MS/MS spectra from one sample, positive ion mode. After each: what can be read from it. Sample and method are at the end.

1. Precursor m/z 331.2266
57.0697[1]
151.0386[3] [C8H7O3+]
162.0671[1]
177.0542[1] [C10H9O3+]
189.0544[6] [C11H9O3+]
190.0623[19] [C11H10O3+•]
191.0689[7]
192.0724[1]
203.0702[8] [C12H11O3+]
204.0768[1]
205.0858[1] [C12H13O3+]
217.0847[1]
331.2266[100] [C21H31O3+ precursor]
Annotation?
Likely formula C21H30O3 ([M+H]+, ion C21H31O3+). RT 10.5 min.

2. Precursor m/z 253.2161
55.0175[3]
55.0544[23] [C4H7+]
57.0697[17] [C4H9+]
67.0541[29] [C5H7+]
69.0692[17] [C5H9+]
71.0850[5] [C5H11+]
79.0542[14] [C6H7+]
81.0339[5]
81.0696[70] [C6H9+]
82.0734[6]
83.0854[10] [C6H11+]
85.0283[8]
85.1002[3] [C6H13+]
91.0536[8] [C7H7+]
93.0700[10] [C7H9+]
95.0498[9] [C6H7O+]
95.0854[100] [C7H11+]
96.0886[11]
97.0649[3] [C6H9O+]
97.1013[10] [C7H13+]
99.0457[4]
105.0711[4]
107.0857[6] [C8H11+]
109.0661[9]
109.1013[53] [C8H13+]
110.1050[5]
111.0794[3] [C7H11O+]
111.1175[4]
119.0843[4]
121.1001[4]
123.0810[5] [C8H11O+]
123.1172[21] [C9H15+]
133.1027[3]
135.1167[3] [C10H15+]
137.1318[11] [C10H17+]
207.2123[4]
Annotation?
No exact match. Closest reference: FA 20:2;O ([M+H-H2O]+ 307.2632), shifted by -54.0470 (-C4H6). Ion formula C16H29O2+. The formula is firmer than the structure. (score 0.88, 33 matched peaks). RT 10.5 min.

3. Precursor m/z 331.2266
57.0702[1]
151.0386[4] [C8H7O3+]
177.0545[2] [C10H9O3+]
189.0543[2] [C11H9O3+]
190.0620[17] [C11H10O3+•]
191.0686[6]
203.0697[8] [C12H11O3+]
204.0755[2]
217.0853[1]
331.2263[100] [C21H31O3+ precursor]
Best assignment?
Likely formula C21H30O3 ([M+H]+, ion C21H31O3+). Class: Benzopyrans. RT 10.5 min.

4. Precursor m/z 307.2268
55.0538[6]
57.0696[10]
67.0540[4]
68.9968[2]
69.0702[2]
71.0851[2]
79.0543[2]
81.0701[6]
83.0126[4]
83.0861[2]
91.0541[3]
95.0854[8]
107.0490[4] [C7H7O+]
107.0851[2]
109.0655[4] [C7H9O+]
109.1018[4] [C8H13+]
117.0699[6] [C9H9+]
121.0645[18] [C8H9O+]
125.0595[9] [C7H9O2+]
135.0798[11] [C9H11O+]
137.0594[100] [C8H9O2+]
138.0625[9]
145.0639[3] [C10H9O+]
148.0517[5]
149.0592[12] [C9H9O2+]
151.0742[2]
153.0543[33] [C8H9O3+]
154.0571[3]
163.0751[45] [C10H11O2+]
164.0781[4]
289.2154[6]
307.2263[73] [C19H31O3+ precursor]
What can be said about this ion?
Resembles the [M+H]+ spectrum of a known compound (CCCCCCCCCCCC(=O)c1c(O)cccc1O, m/z 293.2111); the precursor differs by +CH2. That gives C19H30O3 ([M+H]+). The scaffold is a hypothesis. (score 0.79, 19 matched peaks). RT 10.5 min.

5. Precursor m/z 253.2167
53.0386[7] [C4H5+]
55.0540[31] [C4H7+]
57.0698[32] [C4H9+]
67.0541[35] [C5H7+]
69.0695[24] [C5H9+]
71.0493[3]
71.0853[7] [C5H11+]
79.0543[11] [C6H7+]
81.0339[4]
81.0698[74] [C6H9+]
82.0735[6]
83.0492[4]
83.0853[11] [C6H11+]
85.1012[3] [C6H13+]
91.0541[4]
93.0698[9] [C7H9+]
95.0493[10]
95.0855[100] [C7H11+]
96.0890[7]
97.0641[3] [C6H9O+]
97.1016[10] [C7H13+]
99.0437[3]
105.0701[4] [C8H9+]
107.0847[4] [C8H11+]
109.0654[8]
109.1011[51] [C8H13+]
110.1056[4]
111.1192[4]
121.1003[3] [C9H13+]
123.0796[4]
123.1165[20] [C9H15+]
133.1014[4] [C10H13+]
137.1332[6] [C10H17+]
151.1481[3]
207.2113[5]
217.1954[3]
Identity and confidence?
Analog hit: FA 20:2;O | [M+H-H2O]+ | delta -54.0470 | -C4H6. Ion formula C16H29O2+. Treat the relationship as a lead only. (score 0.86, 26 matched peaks). RT 10.5 min.

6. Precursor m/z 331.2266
57.0698[1]
151.0389[5] [C8H7O3+]
177.0544[2] [C10H9O3+]
189.0544[1]
190.0622[19] [C11H10O3+•]
191.0690[6]
192.0722[1]
203.0699[9] [C12H11O3+]
204.0751[2]
217.0860[1]
331.2262[100] [C21H31O3+ precursor]
What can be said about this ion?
Likely formula C21H30O3 ([M+H]+, ion C21H31O3+). Class: Benzopyrans. RT 10.6 min.

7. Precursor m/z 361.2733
55.0535[9] [C4H7+]
67.0539[10] [C5H7+]
71.0855[17] [C5H11+]
79.0546[12] [C6H7+]
81.0336[11] [C5H5O+]
81.0695[19] [C6H9+]
85.0283[58] [C4H5O2+]
91.0540[13] [C7H7+]
93.0698[32] [C7H9+]
95.0494[11] [C6H7O+]
95.0852[19] [C7H11+]
97.0645[8] [C6H9O+]
99.0801[41] [C6H11O+]
105.0705[12] [C8H9+]
107.0857[20] [C8H11+]
109.1016[21] [C8H13+]
119.0856[16] [C9H11+]
121.1014[14] [C9H13+]
133.1003[20] [C10H13+]
135.1162[16] [C10H15+]
145.1016[10] [C11H13+]
147.1159[8] [C11H15+]
149.1330[9] [C11H17+]
151.1116[26] [C10H15O+]
161.1335[13]
163.1472[12] [C12H19+]
171.1157[7]
205.1584[15] [C14H21O+]
237.1487[49] [C14H21O3+]
263.2003[100] [C17H27O2+ loss of C6H10O]
264.2025[11]
285.2302[7]
303.2288[18]
303.2408[13]
359.2309[13]
361.2743[79] [C23H37O3+ precursor]
Best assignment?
Composition C23H37O3+; not identified further. RT 10.6 min.

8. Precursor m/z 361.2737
55.0547[14] [C4H7+]
67.0545[22] [C5H7+]
71.0860[19] [C5H11+]
79.0539[20] [C6H7+]
81.0341[16] [C5H5O+]
81.0702[21] [C6H9+]
85.0288[86] [C4H5O2+]
91.0544[34] [C7H7+]
93.0696[37] [C7H9+]
95.0488[14] [C6H7O+]
95.0861[29] [C7H11+]
97.0651[13] [C6H9O+]
99.0803[42] [C6H11O+]
105.0706[37] [C8H9+]
107.0854[35] [C8H11+]
109.1012[39] [C8H13+]
113.0595[14] [C6H9O2+]
119.0854[16] [C9H11+]
121.1014[22] [C9H13+]
131.0844[13]
133.1015[33] [C10H13+]
135.1166[24] [C10H15+]
145.1006[12] [C11H13+]
147.1182[19]
151.1117[39] [C10H15O+]
161.0958[14] [C11H13O+]
163.1470[13]
173.1348[11]
205.1586[23] [C14H21O+]
237.1480[89] [C14H21O3+]
238.1517[18]
263.2003[100] [C17H27O2+ loss of C6H10O]
264.2020[23]
303.2306[25] [C20H31O2+ loss of C3H6O]
359.2344[16]
361.2721[74] [C23H37O3+ precursor]
What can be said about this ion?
Composition C23H37O3+; not identified further. RT 10.6 min.

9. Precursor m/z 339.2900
55.0538[8] [C4H7+]
57.0696[10] [C4H9+]
67.0541[4] [C5H7+]
69.0331[9] [C4H5O+]
69.0696[9] [C5H9+]
79.0540[4] [C6H7+]
81.0696[12] [C6H9+]
83.0492[4] [C5H7O+]
83.0854[9] [C6H11+]
85.0281[100] [C4H5O2+]
86.0316[5]
91.0540[4] [C7H7+]
93.0689[6] [C7H9+]
95.0494[6] [C6H7O+]
95.0855[18] [C7H11+]
97.0649[11] [C6H9O+]
97.1008[10] [C7H13+]
103.0384[4] [C4H7O3+]
107.0859[5] [C8H11+]
109.0651[3]
109.1009[10] [C8H13+]
111.0442[24] [C6H7O2+]
111.1183[4]
113.0590[5] [C6H9O2+]
121.1005[4] [C9H13+]
123.1166[4]
127.0748[19] [C7H11O2+]
211.2043[3]
245.2244[4]
263.2360[10] [C18H31O+ loss of C3H8O2]
277.2507[5]
279.2687[13] [C19H35O+ loss of C2H4O2]
280.2715[4]
321.2783[42] [C21H37O2+ loss of H2O]
322.2802[8]
339.2878[15] [C21H39O3+ precursor]
Which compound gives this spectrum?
Composition C21H39O3+; not identified further. RT 10.6 min.

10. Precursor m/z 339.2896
55.0540[17] [C4H7+]
57.0698[12] [C4H9+]
67.0543[10] [C5H7+]
69.0334[15] [C4H5O+]
69.0697[15] [C5H9+]
71.0127[3]
71.0490[4]
71.0852[5] [C5H11+]
79.0543[4]
81.0698[12] [C6H9+]
83.0495[3]
83.0853[10] [C6H11+]
85.0283[100] [C4H5O2+]
86.0317[4]
93.0697[4] [C7H9+]
95.0501[3]
95.0858[14] [C7H11+]
97.0647[9] [C6H9O+]
97.1015[9] [C7H13+]
107.0851[4] [C8H11+]
109.1012[8] [C8H13+]
111.0439[21] [C6H7O2+]
111.1175[3]
113.0597[5] [C6H9O2+]
121.1011[3]
123.1174[5] [C9H15+]
127.0756[12] [C7H11O2+]
245.2259[5] [C18H29+ loss of C3H10O3]
253.2510[3]
263.2359[10] [C18H31O+ loss of C3H8O2]
277.2542[5]
279.2691[16] [C19H35O+ loss of C2H4O2]
280.2710[3]
321.2783[56] [C21H37O2+ loss of H2O]
322.2818[13]
339.2888[20] [C21H39O3+ precursor]
Annotation?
Composition C21H39O3+; not identified further. RT 10.6 min.

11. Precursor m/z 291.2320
53.0384[3] [C4H5+]
57.0696[2]
65.0383[2]
67.0541[13] [C5H7+]
71.0126[17] [C3H3O2+]
79.0543[1]
81.0700[3] [C6H9+]
95.0493[2]
123.0442[18] [C7H7O2+]
124.0504[2]
137.0596[68] [C8H9O2+]
138.0632[5]
141.0548[15]
151.0752[16] [C9H11O2+]
165.0911[6] [C10H13O2+]
179.1070[2]
291.2318[100] [C19H31O2+ precursor]
What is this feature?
Composition C19H31O2+; not identified further. RT 10.7 min.

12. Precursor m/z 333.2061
55.0539[1]
57.0696[1] [C4H9+]
95.0853[1]
107.0495[1]
133.0640[1] [C9H9O+]
147.0439[1] [C9H7O2+]
147.0821[1]
151.0387[2] [C8H7O3+]
153.0175[2] [C7H5O4+]
159.0821[1]
161.0595[4] [C10H9O2+]
161.0944[1]
162.0663[1]
174.0682[3] [C11H10O2+•]
179.0329[2] [C9H7O4+]
190.0621[3] [C11H10O3+•]
191.0693[2] [C11H11O3+]
192.0414[18] [C10H8O4+•]
193.0489[7] [C10H9O4+]
194.0530[1]
203.0695[1] [C12H11O3+]
205.0498[6] [C11H9O4+]
206.0542[1]
291.2344[2]
315.2311[7]
316.2350[2]
331.2265[15]
333.2059[100] [C20H29O4+ precursor]
Annotation?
Likely formula C20H28O4 ([M+H]+, ion C20H29O4+). RT 10.7 min.

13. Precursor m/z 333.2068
137.0600[1]
147.0425[1]
151.0378[1]
153.0179[3] [C7H5O4+]
161.0596[1] [C10H9O2+]
174.0688[1]
179.0352[2]
190.0617[2] [C11H10O3+•]
191.0680[1]
192.0413[20] [C10H8O4+•]
193.0483[7]
194.0511[1]
203.0699[1] [C12H11O3+]
205.0499[8] [C11H9O4+]
206.0543[1]
219.0638[1]
291.2283[1]
315.2331[1]
316.2335[1]
331.2272[13]
333.2063[100] [C20H29O4+ precursor]
Which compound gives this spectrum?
Likely formula C20H28O4 ([M+H]+, ion C20H29O4+). RT 10.7 min.

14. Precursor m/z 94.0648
51.0222[5] [C4H3+ loss of C2H5N]
53.0382[5] [C4H5+ loss of C2H3N]
55.0176[2]
55.0545[4] [C4H7+ loss of C2HN]
67.0289[2]
69.9283[2]
78.0335[8] [C5H4N+ loss of CH4]
79.0423[2] [C5H5N+•]
84.0437[4]
91.0578[3]
94.0648[100] [C6H8N+ precursor]
Annotation?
Composition C6H8N+; not identified further. RT 10.8 min.

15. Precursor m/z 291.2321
57.0703[4]
67.0536[2]
71.0126[3]
79.0543[4] [C6H7+]
81.0703[2]
85.0288[3]
91.0539[7] [C7H7+]
103.0547[5] [C8H7+]
105.0700[29] [C8H9+]
106.0724[3]
107.0493[17] [C7H7O+]
119.0853[6] [C9H11+]
121.0644[3]
123.0444[6] [C7H7O2+]
131.0491[2]
132.0568[4]
133.0647[100] [C9H9O+]
134.0681[10]
135.0802[7] [C9H11O+]
137.0594[45] [C8H9O2+]
138.0627[3]
141.0539[15]
145.0634[3]
146.0729[2]
147.0803[55] [C10H11O+]
148.0837[5]
149.0606[10] [C9H9O2+]
151.0755[9] [C9H11O2+]
161.0959[15] [C11H13O+]
165.0908[4]
289.2159[2]
291.2311[83] [C19H31O2+ precursor]
Annotation?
Likely formula C19H30O2 ([M+H]+, ion C19H31O2+). RT 10.8 min.
Possible structures for C19H30O2 [M+H]+ (probability): 1-(2-hydroxy-6-undecylphenyl)ethanone, CCCCCCCCCCCc1cccc(O)c1C(C)=O (13%); other (87%)

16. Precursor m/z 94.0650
51.0223[12] [C4H3+ loss of C2H5N]
52.0308[2]
53.0387[11] [C4H5+ loss of C2H3N]
53.0766[2]
55.0551[6] [C4H7+ loss of C2HN]
65.0388[9] [C5H5+ loss of CH3N]
67.0392[1]
67.0566[2]
81.0317[2]
91.0531[2]
92.0550[1]
94.0648[100] [C6H8N+ precursor]
Identity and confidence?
Composition C6H8N+; not identified further. RT 10.8 min.

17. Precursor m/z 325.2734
55.0539[3]
57.0698[3]
59.0494[12] [C3H7O+]
67.0543[4]
69.0702[3]
81.0699[12] [C6H9+]
83.0500[2]
83.0861[4] [C6H11+]
85.0283[100] [C4H5O2+]
86.0316[6]
91.0541[3]
93.0705[4] [C7H9+]
95.0489[2]
95.0858[19] [C7H11+]
97.0654[3]
97.1013[4] [C7H13+]
105.0699[2]
107.0857[3]
109.1013[11] [C8H13+]
111.1169[4] [C8H15+]
113.0594[3]
119.0856[4]
123.1164[4] [C9H15+]
125.0591[2]
133.1021[2]
137.1308[2]
147.1160[2]
193.1934[4]
217.1970[5]
225.2227[4]
235.2044[9] [C16H27O+ loss of C4H10O2]
236.2084[2]
240.2321[2]
251.2353[8]
267.2324[15] [C17H31O2+ loss of C3H6O]
293.2491[10] [C19H33O2+ loss of CH4O]
Annotation?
Likely formula C20H36O3 ([M+H]+, ion C20H37O3+). RT 10.8 min.

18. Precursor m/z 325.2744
55.0544[5] [C4H7+]
57.0699[2]
59.0493[13] [C3H7O+]
67.0544[5] [C5H7+]
69.0705[5] [C5H9+]
71.0495[3]
81.0696[10] [C6H9+]
83.0491[3]
83.0853[4] [C6H11+]
85.0284[100] [C4H5O2+]
86.0314[4]
91.0544[2]
93.0695[2]
95.0856[18] [C7H11+]
96.0889[2]
97.0654[3]
97.1007[5] [C7H13+]
105.0701[2]
107.0841[2]
109.1014[11] [C8H13+]
111.1170[4]
113.0596[3]
119.0856[3]
121.1008[2]
123.1158[4]
125.0598[3]
133.1017[3]
135.1164[2]
193.1951[4]
217.1947[7]
225.2206[3]
235.2057[8] [C16H27O+ loss of C4H10O2]
251.2370[8] [C17H31O+ loss of C3H6O2]
267.2315[8] [C17H31O2+ loss of C3H6O]
293.2469[9] [C19H33O2+ loss of CH4O]
Which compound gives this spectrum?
Likely formula C20H36O3 ([M+H]+, ion C20H37O3+). RT 10.8 min.

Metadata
Species: Dictyotales
MS platform: UHPLC-ESI-MS qTof
Study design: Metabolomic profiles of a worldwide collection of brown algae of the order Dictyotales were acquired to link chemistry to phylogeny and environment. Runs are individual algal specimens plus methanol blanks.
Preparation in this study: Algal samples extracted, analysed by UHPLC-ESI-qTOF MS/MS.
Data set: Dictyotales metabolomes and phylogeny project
Keywords: Dictyotales, Biogeography, Chemotaxonomy, Phylogeny
